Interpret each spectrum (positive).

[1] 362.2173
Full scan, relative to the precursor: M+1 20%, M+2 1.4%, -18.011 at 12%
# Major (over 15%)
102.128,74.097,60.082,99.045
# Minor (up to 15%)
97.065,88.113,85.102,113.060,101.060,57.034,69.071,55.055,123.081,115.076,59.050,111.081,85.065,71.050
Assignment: Fragments: 99.045 C5H7O2+, 97.065 C6H9O+. Best ion formula, uncertain: C17H32NO7+. Confidence 0.88. Observed at 1.1 min. Collision energy 30.

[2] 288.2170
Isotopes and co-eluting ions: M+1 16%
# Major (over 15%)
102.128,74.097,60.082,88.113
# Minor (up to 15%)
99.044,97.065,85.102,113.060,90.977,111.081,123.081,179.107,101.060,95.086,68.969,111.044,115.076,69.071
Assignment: Assigned ions: 123.081 C8H11O+, 113.060 C6H9O2+, 111.081 C7H11O+, 99.044 C5H7O2+, 97.065 C6H9O+, 85.102 C6H13+. Composition C15H30NO4+; not identified further. Confidence 0.90. Observed at 1.1 min. Collision energy 30.

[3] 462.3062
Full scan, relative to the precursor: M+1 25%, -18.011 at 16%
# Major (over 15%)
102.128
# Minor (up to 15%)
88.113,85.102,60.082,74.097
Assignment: Formula only (level 4): ion C23H44NO8+; adduct uncertain. Observed at 1.1 min. Collision energy 30.

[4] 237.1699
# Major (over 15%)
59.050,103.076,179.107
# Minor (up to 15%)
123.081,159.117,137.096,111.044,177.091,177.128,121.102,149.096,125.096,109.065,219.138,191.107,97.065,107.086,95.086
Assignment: Assigned ions: 123.081 C8H11O+, 103.076 C5H11O2+, 59.050 C3H7O+. Likely formula C11H24O5 ([M+H]+, ion C11H25O5+). Class: Organooxygen compounds. Confidence 0.97. Observed at 1.1 min. Collision energy 30.

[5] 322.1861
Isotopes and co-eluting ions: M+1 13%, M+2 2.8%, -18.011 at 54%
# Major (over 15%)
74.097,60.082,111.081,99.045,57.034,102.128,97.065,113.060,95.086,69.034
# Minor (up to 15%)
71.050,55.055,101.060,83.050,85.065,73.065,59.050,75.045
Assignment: Best ion formula, uncertain: C14H28NO7+. Confidence 0.76. Observed at 1.2 min. Collision energy 30.

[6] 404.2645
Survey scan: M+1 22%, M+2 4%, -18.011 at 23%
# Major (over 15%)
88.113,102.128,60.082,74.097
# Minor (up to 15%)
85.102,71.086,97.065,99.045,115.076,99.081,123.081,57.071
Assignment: Main product ions: 97.065 C6H9O+, 85.102 C6H13+, 71.086 C5H11+. Precursor ion composition C20H38NO7+; no structure assigned. Observed at 1.2 min. Collision energy 30.

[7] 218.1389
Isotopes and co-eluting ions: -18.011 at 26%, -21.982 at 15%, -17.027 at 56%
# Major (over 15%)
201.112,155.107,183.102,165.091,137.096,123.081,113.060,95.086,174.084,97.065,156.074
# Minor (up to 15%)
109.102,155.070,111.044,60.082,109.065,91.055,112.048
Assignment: Fragment formulas: 201.112 C10H17O4+, 183.102 C10H15O3+, 165.091 C10H13O2+, 155.107 C9H15O2+, 137.096 C9H13O+, 123.081 C8H11O+. Composition C10H20NO4+; not identified further. Confidence 1.00. Observed at 1.2 min. Collision energy 30.

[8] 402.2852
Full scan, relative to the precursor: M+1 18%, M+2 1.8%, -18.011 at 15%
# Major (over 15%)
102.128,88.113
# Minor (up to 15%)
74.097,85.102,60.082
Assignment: Fragment formulas: 102.128 C6H16N+, 88.113 C5H14N+, 85.102 C6H13+, 74.097 C4H12N+, 60.082 C3H10N+. Best ion formula, uncertain: C21H40NO6+. Confidence 0.72. Observed at 1.3 min. Collision energy 30.

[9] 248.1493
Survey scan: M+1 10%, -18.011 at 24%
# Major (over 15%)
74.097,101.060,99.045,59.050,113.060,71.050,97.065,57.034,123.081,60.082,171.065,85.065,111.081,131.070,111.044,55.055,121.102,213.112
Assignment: Fragments: 101.060 C5H9O2+, 99.045 C5H7O2+. Best ion formula, uncertain: C11H22NO5+. Confidence 0.87. Observed at 1.3 min. Collision energy 30.

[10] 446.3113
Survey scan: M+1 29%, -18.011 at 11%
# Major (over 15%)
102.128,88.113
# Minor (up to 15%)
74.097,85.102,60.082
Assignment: Main product ions: 102.128 C6H16N+, 88.113 C5H14N+. Level 4: C23H44NO7+. Observed at 1.4 min. Collision energy 30.

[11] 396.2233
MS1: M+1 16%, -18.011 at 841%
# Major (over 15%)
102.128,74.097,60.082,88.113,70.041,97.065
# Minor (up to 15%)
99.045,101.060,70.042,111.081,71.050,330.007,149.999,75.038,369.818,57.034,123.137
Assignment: Fragments: 101.060 C5H9O2+, 99.045 C5H7O2+, 97.065 C6H9O+. Best ion formula, uncertain: C17H34NO9+. Confidence 0.86. Observed at 1.4 min. Collision energy 30.

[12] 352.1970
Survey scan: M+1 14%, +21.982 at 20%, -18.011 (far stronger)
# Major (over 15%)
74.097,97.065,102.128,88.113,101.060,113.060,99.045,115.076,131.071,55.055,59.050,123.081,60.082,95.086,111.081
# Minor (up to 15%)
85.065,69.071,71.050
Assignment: Fragment formulas: 101.060 C5H9O2+, 97.065 C6H9O+. Best ion formula, uncertain: C15H30NO8+. Confidence 0.78. Observed at 1.5 min. Collision energy 30.

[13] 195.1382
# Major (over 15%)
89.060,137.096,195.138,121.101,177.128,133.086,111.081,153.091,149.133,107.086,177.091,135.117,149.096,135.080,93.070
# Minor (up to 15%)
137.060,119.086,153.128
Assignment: Fragments: 177.128 C12H17O+, 137.096 C9H13O+, 121.101 C9H13+, 111.081 C7H11O+. Composition C12H19O2+; not identified further. Confidence 1.00. Observed at 1.5 min. Collision energy 30.

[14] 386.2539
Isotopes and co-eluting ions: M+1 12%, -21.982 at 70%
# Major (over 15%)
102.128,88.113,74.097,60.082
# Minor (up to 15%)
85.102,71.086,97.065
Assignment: Fragments: 102.128 C6H16N+, 88.113 C5H14N+, 85.102 C6H13+, 74.097 C4H12N+, 60.082 C3H10N+. Best ion formula, uncertain: C20H36NO6+. Confidence 0.62. Observed at 1.5 min. Collision energy 30.

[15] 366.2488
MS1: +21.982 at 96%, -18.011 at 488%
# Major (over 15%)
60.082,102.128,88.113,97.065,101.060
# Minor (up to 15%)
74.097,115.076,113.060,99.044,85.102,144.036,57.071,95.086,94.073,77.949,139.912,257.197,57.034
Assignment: Assigned ions: 115.076 C6H11O2+, 113.060 C6H9O2+, 101.060 C5H9O2+, 99.044 C5H7O2+, 97.065 C6H9O+. Best ion formula, uncertain: C17H36NO7+. Confidence 0.79. Observed at 1.6 min. Collision energy 30.

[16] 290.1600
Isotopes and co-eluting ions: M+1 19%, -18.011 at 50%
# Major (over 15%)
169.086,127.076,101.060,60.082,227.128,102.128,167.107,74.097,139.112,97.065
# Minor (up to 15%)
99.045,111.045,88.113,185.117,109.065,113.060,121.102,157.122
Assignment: Main product ions: 227.128 C12H19O4+, 169.086 C9H13O3+, 167.107 C10H15O2+, 139.112 C9H15O+, 127.076 C7H11O2+, 101.060 C5H9O2+. Composition C13H24NO6+; not identified further. Confidence 0.95. Observed at 1.6 min. Collision energy 30.

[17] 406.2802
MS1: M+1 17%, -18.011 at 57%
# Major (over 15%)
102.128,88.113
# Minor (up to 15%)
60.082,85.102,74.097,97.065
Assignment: Best ion formula, uncertain: C20H40NO7+. This ion alone may not settle the call. Confidence 0.71. Observed at 1.7 min. Collision energy 30.

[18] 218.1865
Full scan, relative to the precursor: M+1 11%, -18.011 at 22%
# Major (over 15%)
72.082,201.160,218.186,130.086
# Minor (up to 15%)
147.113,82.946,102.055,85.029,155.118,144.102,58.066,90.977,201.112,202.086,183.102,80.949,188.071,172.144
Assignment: Assigned ions: 201.160 C10H21N2O2+, 147.113 C6H15N2O2+, 130.086 C6H12NO2+, 102.055 C4H8NO2+, 85.029 C4H5O2+, 72.082 C4H10N+. Likely formula C10H23N3O2 ([M+H]+, ion C10H24N3O2+). Confidence 0.98. Observed at 1.8 min. Collision energy 30.
Chance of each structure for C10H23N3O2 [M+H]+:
- 3-hydroxypropionyl spermidine, NCCCNCCCCNC(=O)CCO 7%
- N-[4-(3-aminopropylamino)butyl]-2-hydroxypropanamide, CC(O)C(=O)NCCCCNCCCN (in silico) 3%
- something else 90%

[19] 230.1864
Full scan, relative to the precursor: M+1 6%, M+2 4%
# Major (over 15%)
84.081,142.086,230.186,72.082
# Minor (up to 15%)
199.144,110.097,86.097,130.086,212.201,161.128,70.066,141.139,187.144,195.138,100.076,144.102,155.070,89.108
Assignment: Fragment formulas: 199.144 C10H19N2O2+, 142.086 C7H12NO2+, 84.081 C5H10N+, 72.082 C4H10N+. Composition C11H24N3O2+; not identified further. Confidence 0.95. Observed at 1.8 min. Collision energy 30.

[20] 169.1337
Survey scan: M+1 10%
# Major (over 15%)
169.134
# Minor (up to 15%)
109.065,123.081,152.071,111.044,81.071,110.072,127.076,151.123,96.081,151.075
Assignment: Fragment formulas: 123.081 C8H11O+, 109.065 C7H9O+, 81.071 C6H9+. Composition C9H17N2O+; not identified further. Confidence 0.98. Observed at 1.8 min. Collision energy 30.

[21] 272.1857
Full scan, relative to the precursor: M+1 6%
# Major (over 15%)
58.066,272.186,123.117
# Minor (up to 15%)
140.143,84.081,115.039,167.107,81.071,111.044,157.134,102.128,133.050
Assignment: Main product ions: 167.107 C10H15O2+, 140.143 C9H18N+, 123.117 C9H15+, 115.039 C5H7O3+, 84.081 C5H10N+, 58.066 C3H8N+. Likely formula C14H25NO4 ([M+H]+, ion C14H26NO4+). Class: Fatty Acyls. Confidence 0.97. Observed at 1.8 min. Collision energy 30.
Chance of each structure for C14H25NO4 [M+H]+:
- COC(=O)CCC(=O)OC1CC(C)(C)NC(C)(C)C1 25%
- CC1(C)CC(OC(=O)CCCC(=O)O)CC(C)(C)N1 23%
- CC(CC(=O)OC1CC(C)(C)NC(C)(C)C1)C(=O)O 4%
- something else 48%

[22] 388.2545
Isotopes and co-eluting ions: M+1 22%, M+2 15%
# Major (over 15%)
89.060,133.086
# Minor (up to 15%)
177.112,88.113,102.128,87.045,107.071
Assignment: Fragment formulas: 133.086 C6H13O3+, 89.060 C4H9O2+. Best structure, with high confidence: Octaethylene glycol, OCCOCCOCCOCCOCCOCCOCCOCCO (C16H34O9, [M+NH4]+). Class: Organooxygen compounds. Confidence 0.91. Observed at 1.8 min. Collision energy 30.
Chance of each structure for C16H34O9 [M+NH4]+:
- Octaethylene glycol, OCCOCCOCCOCCOCCOCCOCCOCCO 91%
- something else 9%

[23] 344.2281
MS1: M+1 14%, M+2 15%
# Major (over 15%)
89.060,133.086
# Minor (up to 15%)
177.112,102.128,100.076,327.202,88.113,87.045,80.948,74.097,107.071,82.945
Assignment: Main product ions: 133.086 C6H13O3+, 89.060 C4H9O2+. Best structure, with high confidence: heptaethylene glycol, OCCOCCOCCOCCOCCOCCOCCO (C14H30O8, [M+NH4]+). Class: Organooxygen compounds. Confidence 0.94. Observed at 1.9 min. Collision energy 30.
Chance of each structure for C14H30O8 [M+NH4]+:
- heptaethylene glycol, OCCOCCOCCOCCOCCOCCOCCO 94%
- something else 6%

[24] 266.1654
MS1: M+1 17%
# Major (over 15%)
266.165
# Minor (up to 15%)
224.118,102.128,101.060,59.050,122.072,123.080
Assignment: Fragment formulas: 224.118 C14H14N3+, 122.072 C6H8N3+. Best ion formula, uncertain: C17H20N3+. Confidence 0.71. Observed at 1.9 min. Collision energy 30.
Chance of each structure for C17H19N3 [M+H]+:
- N-(2-methylphenyl)-1-propan-2-ylbenzimidazol-2-amine, Cc1ccccc1Nc1nc2ccccc2n1C(C)C 17%
- something else 83%

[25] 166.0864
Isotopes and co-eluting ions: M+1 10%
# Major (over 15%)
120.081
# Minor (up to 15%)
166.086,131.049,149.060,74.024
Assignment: Best structure, with high confidence: Phenylalanine, NC(Cc1ccccc1)C(=O)O (C9H11NO2, [M+H]+). Class: Carboxylic acids and derivatives. Confidence 0.93. Observed at 1.9 min. Collision energy 30.
Chance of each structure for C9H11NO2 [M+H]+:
- Phenylalanine, NC(Cc1ccccc1)C(=O)O 93%
- something else 7%

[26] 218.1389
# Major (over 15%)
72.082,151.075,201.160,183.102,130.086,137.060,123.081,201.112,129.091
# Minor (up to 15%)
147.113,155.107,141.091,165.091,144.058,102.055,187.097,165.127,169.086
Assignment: Fragment formulas: 183.102 C10H15O3+, 151.075 C9H11O2+, 137.060 C8H9O2+, 123.081 C8H11O+. Composition C10H20NO4+; not identified further. Confidence 0.99. Observed at 1.9 min. Collision energy 30.

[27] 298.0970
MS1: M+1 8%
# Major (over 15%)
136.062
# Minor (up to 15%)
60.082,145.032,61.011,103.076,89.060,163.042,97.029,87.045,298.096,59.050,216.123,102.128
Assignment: Fragments: 145.032 C6H9O2S+, 136.062 C5H6N5+, 61.011 C2H5S+. Neutral formula C11H15N5O3S ([M+H]+); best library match 5'-methylthioadenosine, SMILES CSCC1OC(n2cnc3c(N)ncnc32)C(O)C1O. (Nucleosides, nucleotides, and analogues / 5-deoxyribonucleosides). Observed at 2.0 min. Collision energy 30.

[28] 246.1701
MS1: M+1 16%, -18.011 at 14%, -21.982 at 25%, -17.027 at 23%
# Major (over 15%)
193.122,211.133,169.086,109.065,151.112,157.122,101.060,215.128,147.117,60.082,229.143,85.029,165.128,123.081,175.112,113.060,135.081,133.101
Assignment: Peaks explained: 211.133 C12H19O3+, 193.122 C12H17O2+, 169.086 C9H13O3+, 157.122 C9H17O2+, 151.112 C10H15O+, 109.065 C7H9O+. Composition C12H24NO4+; not identified further. Confidence 1.00. Observed at 2.0 min. Collision energy 30.

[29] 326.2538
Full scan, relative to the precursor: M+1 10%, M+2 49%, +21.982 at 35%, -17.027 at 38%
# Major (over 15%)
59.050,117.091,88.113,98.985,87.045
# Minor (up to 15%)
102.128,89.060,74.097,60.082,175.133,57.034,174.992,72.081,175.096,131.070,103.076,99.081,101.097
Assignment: Main product ions: 117.091 C6H13O2+, 89.060 C4H9O2+, 87.045 C4H7O2+, 59.050 C3H7O+. Composition C15H36NO6+; not identified further. Class: Organooxygen compounds. Confidence 0.99. Observed at 2.0 min. Collision energy 30.

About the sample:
Organism: Homo sapiens
Mass spectrometer: Thermo Q Exactive Orbitrap
Run details: strain: MiaPaCa-2; extract: methanol/MTBE/water lipid extraction (upper MTBE phase); material: pancreatic cancer cells; chromatography: Reversed phase; Cadenza CD-C18 HPLC column (3.0 μm) 2.0 mm i.d. x 150 mm length (Imtakt, CD025)
Title: The effects of cystine limitation stress adaptation (CLSA) to lipidomics changes in pancreatic cancer cells
Repository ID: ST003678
